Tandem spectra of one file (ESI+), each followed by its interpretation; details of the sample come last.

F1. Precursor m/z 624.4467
624.447   54% = precursor; 607.422   13% = C35H59O8+; 431.389   100% = C29H51O2+; 165.091   39% = C10H13O2+
Annotation: Likely formula C35H58O8 ([M+NH4]+, ion C35H62NO8+). Class: Prenol lipids. tR 189 s.
Possible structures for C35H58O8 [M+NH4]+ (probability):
  Cc1c(C)c2c(c(C)c1OC1OC(C(=O)O)C(O)C(O)C1O)CCC(C)(CCCC(C)CCCC(C)CCCC(C)C)O2 (in silico) 0.23
  other 0.77

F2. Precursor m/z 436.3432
436.342   100% = precursor; 419.362   5%; 419.315   3% = C26H43O4+; 418.337   3%; 401.331   2%; 391.283   72% = C24H39O4+; 279.157   15%; 167.034   18% = C8H7O4+; 149.022   59% = C8H5O3+; 113.134   3%; 71.089   2%; 57.075   1%
Annotation: Likely formula C26H42O4 ([M+NH4]+, ion C26H46NO4+). tR 234 s.

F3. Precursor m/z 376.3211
376.320   100% = precursor; 359.293   63% = C24H39O2+; 313.253   11% = C22H33O+; 277.218   6% = C18H29O2+; 203.179   6% = C15H23+; 187.149   7% = C14H19+; 175.148   10% = C13H19+; 173.133   9% = C13H17+; 161.133   12% = C12H17+; 159.118   7%; 149.134   6%; 147.118   11%; 145.102   7%; 135.118   7% = C10H15+; 133.101   14% = C10H13+; 131.087   7%; 121.102   8% = C9H13+; 119.087   11%; 107.088   7%; 93.071   6%; 91.056   7%; 81.072   7%
Annotation: Ion formula C24H42NO2+; adduct and structure open. tR 275 s.

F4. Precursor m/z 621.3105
621.308   100% = precursor; 565.247   34% = C29H43O7P2+; 509.185   52% = C25H35O7P2+; 453.123   17% = C21H27O7P2+; 433.154   4% = C19H31O7P2+; 397.059   4% = C17H19O7P2+; 335.178   11%; 297.125   1%; 279.115   10%; 271.206   8% = C19H27O+; 243.175   2%; 241.196   1%; 241.063   1%; 223.052   10% = C11H12O3P+; 215.143   3% = C15H19O+; 213.164   1%
Annotation: Likely formula C33H50O7P2 ([M+H]+, ion C33H51O7P2+). tR 275 s.
Possible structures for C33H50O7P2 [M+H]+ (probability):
  CC(C)(C)c1ccc(OP2OCC3(CO2)COP(=O)(Oc2ccc(C(C)(C)C)cc2C(C)(C)C)OC3)c(C(C)(C)C)c1 0.30
  CC(C)(C)c1ccc(OP2(=O)OCC3(CO2)COP(=O)(c2ccc(C(C)(C)C)cc2C(C)(C)C)OC3)c(C(C)(C)C)c1 (in silico) 0.04
  other 0.66

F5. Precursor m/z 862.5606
862.553   73% = precursor; 845.529   35%; 827.523   9%; 673.520   5%; 387.289   6%; 385.273   75%; 363.289   100% = C23H39O3+; 361.272   6%
Annotation: Level 3: C48H77O10P | [M+NH4]+ | BMP 20:3_22:6 or isomer. Double-bond positions are not determined. tR 286 s.

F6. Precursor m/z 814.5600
797.529   76% = C44H78O10P+; 796.554   31%; 796.517   4%; 780.570   9%; 780.537   5%; 779.523   23% = C44H76O9P+; 779.481   5%; 761.494   8%; 756.539   14%; 673.510   10%; 629.549   5% = C41H73O4+; 625.522   24% = C41H69O4+; 389.310   23% = C28H39N+•; 387.291   5% = C25H39O3+; 365.309   5%; 363.288   93% = C23H39O3+; 361.275   82% = C23H37O3+; 341.311   4%; 339.290   99% = C21H39O3+; 337.275   100% = C21H37O3+; 311.260   24% = C19H35O3+; 184.073   39% = C5H15NO4P+
Annotation: Ion formula C44H81NO10P+; adduct and structure open. Class: Glycerophospholipids. tR 296 s.

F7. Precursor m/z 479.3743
479.372   81% = precursor; 461.364   35% = C29H49O4+; 443.344   5%; 437.365   21%; 433.366   99% = C28H49O3+; 419.352   100% = C27H47O3+; 415.362   6%; 401.337   8%; 391.353   23%; 391.317   6%; 373.347   8% = C26H45O+; 363.325   16% = C24H43O2+; 363.295   6%; 307.298   21% = C21H39O+; 307.225   5% = C19H31O3+; 289.293   11%; 183.068   5%; 167.070   5% = C9H11O3+; 163.150   7%; 127.077   9%; 125.058   9%; 88.113   8%
Annotation: Ion formula C29H51O5+; adduct and structure open. tR 326 s.

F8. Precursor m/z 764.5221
764.517   31% = precursor; 625.512   17%; 625.136   4%; 624.943   3%; 624.547   3%; 623.500   100%; 621.510   2%; 385.274   3%; 354.279   4%; 313.274   6% = C19H37O3+; 239.237   2%
Annotation: Fragments are those of a phosphatidylethanolamine. Mass fits PE 38:6, C43H74NO8P, as [M+H]+. Sum composition; the individual chains are not resolved. tR 377 s.

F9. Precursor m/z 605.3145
605.313   100% = precursor; 549.251   9%; 493.189   6%; 437.127   3%; 417.158   2%; 399.148   2%; 361.096   4%; 343.087   6%; 335.177   32% = C19H28O3P+; 305.033   2%; 297.125   7%; 279.114   38% = C15H20O3P+; 271.205   18% = C19H27O+; 243.174   4% = C17H23O+; 241.062   4%; 225.068   2%; 223.051   14% = C11H12O3P+; 215.142   7% = C15H19O+; 213.164   3% = C16H21+; 205.041   2%; 193.040   2%; 159.080   3% = C11H11O+
Annotation: [M+H]+ of C33H50O6P2. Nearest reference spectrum Bis (2,4-di-tert-butylphenyl) pentaerythritol diphosphite, CC(C)(C)c1ccc(OP2OCC3(CO2)COP(Oc2ccc(C(C)(C)C)cc2C(C)(C)C)OC3)c(C(C)(C)C)c1; the fit is partial, so an isomer is as likely. tR 431 s.

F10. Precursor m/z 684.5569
684.553   100% = precursor; 667.528   63% = C43H71O5+; 649.517   21% = C43H69O4+; 389.307   2%; 387.290   35% = C25H39O3+; 385.273   2%; 339.288   3% = C21H39O3+; 337.273   53% = C21H37O3+; 335.257   2%; 313.253   11% = C22H33O+; 311.254   5%; 295.242   5% = C22H31+; 263.235   2%; 215.179   2%; 213.164   2%; 201.164   2%; 175.148   2%; 173.133   2%; 159.118   2%; 135.117   2%; 133.101   2%; 121.102   2%
Annotation: Lipid: DG 18:2_22:5 (C43H70O5, [M+NH4]+). Double-bond positions are not determined. tR 435 s.

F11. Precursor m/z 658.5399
658.539   100% = precursor; 641.513   45% = C41H69O5+; 623.501   35% = C41H67O4+; 387.289   8% = C25H39O3+; 385.274   4% = C25H37O3+; 361.273   11% = C23H37O3+; 359.259   4% = C23H35O3+; 339.289   26% = C21H39O3+; 337.274   44% = C21H37O3+; 335.257   2% = C21H35O3+; 313.272   22% = C19H37O3+; 311.258   50% = C19H35O3+; 295.240   4%; 287.236   6% = C20H31O+; 285.221   4% = C20H29O+; 269.227   4% = C20H29+; 267.212   3% = C20H27+; 203.179   3% = C15H23+; 201.163   2%; 135.116   2%; 131.085   2%; 121.101   2%
Annotation: Lipid: DG 38:6 (C41H68O5, [M+NH4]+). Only the total of carbons and double bonds is known. tR 437 s.

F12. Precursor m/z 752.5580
752.556   89% = precursor; 734.549   8% = C43H77NO6P+; 611.540   49% = C41H71O3+; 484.283   13% = C25H43NO6P+; 466.330   4% = C23H49NO6P+; 392.293   85%; 361.274   100% = C23H37O3+; 330.280   2%; 307.301   7% = C21H39O+; 294.317   7% = C20H40N+; 269.227   6% = C20H29+; 203.180   6% = C15H23+
Annotation: Lipid PE O-38:5 (C43H78NO7P, [M+H]+); chains and positions are not fixed. tR 440 s.

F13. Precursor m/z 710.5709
710.569   100% = precursor; 693.543   46% = C45H73O5+; 675.530   15%; 413.304   25% = C27H41O3+; 387.288   1%; 363.291   2%; 339.268   11% = C24H35O+; 337.273   68% = C21H37O3+; 321.259   5% = C24H33+; 255.211   2%; 241.196   3% = C18H25+; 239.179   2%; 227.177   2%; 215.178   2%; 213.163   1%; 201.164   1%; 175.148   1%; 171.115   2%; 159.118   1%; 147.116   1%; 135.117   2%; 133.101   2%
Annotation: Fragments are those of a diacylglycerol. Mass fits DG 18:2_24:6, C45H72O5, as [M+NH4]+. tR 446 s.

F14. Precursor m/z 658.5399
658.539   64% = precursor; 641.512   24% = C41H69O5+; 623.502   26% = C41H67O4+; 385.273   18% = C25H37O3+; 313.273   100% = C19H37O3+; 311.236   12% = C22H31O+; 293.225   7% = C22H29+; 227.178   2%
Annotation: Head-group and chain ions give diacylglycerol: DG 16:0_22:6, C41H68O5, [M+NH4]+. Double-bond positions are not determined. tR 447 s.

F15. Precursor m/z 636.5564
636.553   15% = precursor; 619.526   28% = C39H71O5+; 601.515   100%; 545.492   3%; 527.481   4%; 339.287   74%; 337.272   71% = C21H37O3+; 265.252   5% = C18H33O+; 263.237   10% = C18H31O+; 247.242   2%; 245.226   5% = C18H29+; 135.117   3%; 121.102   2%
Annotation: diacylglycerol; DG 18:1_18:2; C39H70O5; [M+NH4]+. Double-bond positions are not determined. tR 455 s.

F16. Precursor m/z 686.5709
686.569   33% = precursor; 669.544   27% = C43H73O5+; 651.534   36% = C43H71O4+; 387.289   17% = C25H39O3+; 341.303   2%; 339.289   100% = C21H39O3+; 313.253   14% = C22H33O+; 295.242   8% = C22H31+; 271.243   2%; 265.254   2%
Annotation: Lipid: DG 18:1_22:5 (C43H72O5, [M+NH4]+). Chain lengths come from the fragments; sn-positions and double-bond positions are open. tR 470 s.

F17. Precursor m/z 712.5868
712.585   85% = precursor; 695.559   27% = C45H75O5+; 677.548   17% = C45H73O4+; 551.499   4%; 439.303   5%; 385.273   16% = C25H37O3+; 367.320   100% = C23H43O3+; 365.305   3%; 311.236   11% = C22H31O+; 293.224   8%
Annotation: [M+NH4]+ of DG 20:1_22:6, C45H74O5 (rule-based lipid annotation). tR 478 s.

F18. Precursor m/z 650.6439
650.644   24% = precursor; 632.633   100% = C42H82NO2+; 614.624   13% = C42H80NO+; 602.621   3%; 282.280   9% = C18H36NO+; 264.269   48% = C18H34N+; 252.269   5% = C17H34N+
Annotation: ceramide; Cer 18:1;O2/24:0; C42H83NO3; [M+H]+. Double-bond positions are not determined. tR 528 s.

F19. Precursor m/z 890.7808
890.776   44% = precursor; 873.749   14%; 855.742   100% = C55H99O6+; 837.732   8% = C55H97O5+; 617.511   2%; 603.533   10% = C39H71O4+; 601.518   55% = C39H69O4+; 599.503   21%; 591.495   5% = C37H67O5+; 577.517   14% = C37H69O4+; 576.507   3%; 575.502   32% = C37H67O4+; 573.487   46% = C37H65O4+; 339.289   3%; 261.221   4% = C18H29O+
Annotation: Likely formula C55H100O7 ([M+NH4]+, ion C55H104NO7+). Class: Glycerolipids. tR 551 s.

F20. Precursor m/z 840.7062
840.707   100% = precursor; 823.682   11% = C53H91O6+; 627.534   2% = C41H71O4+; 623.503   12% = C41H67O4+; 603.535   2% = C39H71O4+; 601.519   3% = C39H69O4+; 599.503   6% = C39H67O4+; 595.470   2% = C39H63O4+; 581.530   7% = C40H69O2+; 580.527   9% = C36H70NO4+; 579.526   7%; 578.523   3%; 575.504   4% = C37H67O4+; 573.489   2%; 567.442   14% = C37H59O4+; 541.424   2%; 539.410   2%; 519.440   6% = C33H59O4+; 495.440   43% = C31H59O4+; 313.273   3% = C19H37O3+; 311.238   4% = C22H31O+; 293.228   2% = C22H29+
Annotation: Ion formula C53H94NO6+; adduct and structure open. tR 584 s.

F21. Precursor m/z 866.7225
866.720   100% = precursor; 849.697   22% = C55H93O6+; 649.519   7% = C43H69O4+; 625.520   4% = C41H69O4+; 623.503   29% = C41H67O4+; 621.489   15% = C41H65O4+; 607.545   2%; 606.544   2%; 601.519   7% = C39H69O4+; 599.503   5% = C39H67O4+; 595.473   15% = C39H63O4+; 593.457   19% = C39H61O4+; 569.454   2%; 567.441   8% = C37H59O4+; 545.457   5% = C35H61O4+; 521.456   91% = C33H61O4+; 519.439   2%; 313.275   5% = C19H37O3+; 311.238   12% = C22H31O+; 293.227   6% = C22H29+; 283.231   2%; 227.180   2%
Annotation: triacylglycerol; TG 52:7; C55H92O6; [M+NH4]+. Sum composition; the individual chains are not resolved. tR 584 s.

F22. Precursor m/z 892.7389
892.734   100% = precursor; 875.711   26% = C57H95O6+; 649.517   11% = C43H69O4+; 647.503   21% = C43H67O4+; 625.516   3%; 623.501   8% = C41H67O4+; 621.486   23% = C41H65O4+; 619.524   7%; 619.473   6% = C41H63O4+; 601.517   4% = C39H69O4+; 595.471   18% = C39H63O4+; 593.511   4% = C37H69O5+; 593.458   5% = C39H61O4+; 577.518   9% = C37H69O4+; 575.501   4% = C37H67O4+; 573.484   3%; 571.470   6% = C37H63O4+; 549.485   4% = C35H65O4+; 547.470   95% = C35H63O4+; 339.289   4%; 311.239   11% = C22H31O+; 293.226   5% = C22H29+
Annotation: Level 3: TG 54:8 | C57H94O6 | [M+NH4]+. Only the total of carbons and double bonds is known. tR 587 s.

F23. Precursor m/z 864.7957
847.749   3%; 847.717   3%; 762.603   3%; 605.549   100% = C39H73O4+; 591.512   3%; 591.487   3%; 579.536   5% = C37H71O4+; 577.517   43% = C37H69O4+; 565.470   2%; 563.468   2%; 551.506   17% = C35H67O4+; 88.113   6%
Annotation: Level 3: TG 51:1 | C54H102O6 | [M+NH4]+. Sum composition; the individual chains are not resolved. tR 605 s.

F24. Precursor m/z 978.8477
978.844   100% = precursor; 961.818   10% = C63H109O6+; 705.580   2% = C47H77O4+; 681.578   1%; 679.562   8% = C45H75O4+; 677.549   7% = C45H73O4+; 657.581   1% = C43H77O4+; 651.532   7% = C43H71O4+; 649.516   3% = C43H69O4+; 633.580   37% = C41H77O4+; 631.565   10% = C41H75O4+; 623.502   2% = C41H67O4+; 605.548   1% = C39H73O4+; 603.533   3% = C39H71O4+; 341.303   1%; 339.289   1%; 313.254   1%; 311.236   3% = C22H31O+; 293.226   1%
Annotation: Level 3: TG 60:7 | C63H108O6 | [M+NH4]+. Only the total of carbons and double bonds is known. tR 641 s.

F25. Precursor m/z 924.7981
924.795   100% = precursor; 907.772   13% = C59H103O6+; 889.757   1%; 651.530   8%; 650.517   1%; 627.533   7% = C41H71O4+; 625.516   19% = C41H69O4+; 624.510   1%; 623.501   3% = C41H67O4+; 603.533   20% = C39H71O4+; 601.518   8% = C39H69O4+; 599.503   1%; 579.528   7%; 578.521   4%; 577.517   16% = C37H69O4+; 575.503   2% = C37H67O4+; 339.289   3% = C21H39O3+; 337.276   1%; 313.255   2%; 287.237   2% = C20H31O+; 269.225   1% = C20H29+; 203.178   1% = C15H23+
Annotation: Lipid: TG 56:6 (C59H102O6, [M+NH4]+). Sum composition; the individual chains are not resolved. tR 671 s.

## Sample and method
Sample origin: Mus musculus
Genotype: Bmal1 knockdown (shBmal1 adenovirus)
Treatment: 5% ethanol diet, 10 days
Material: liver tissue (pooled)
Method: positive mode
Title: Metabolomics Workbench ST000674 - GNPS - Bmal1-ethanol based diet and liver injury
Tags: Metabolomics Workbench, ST000674, MS analysis
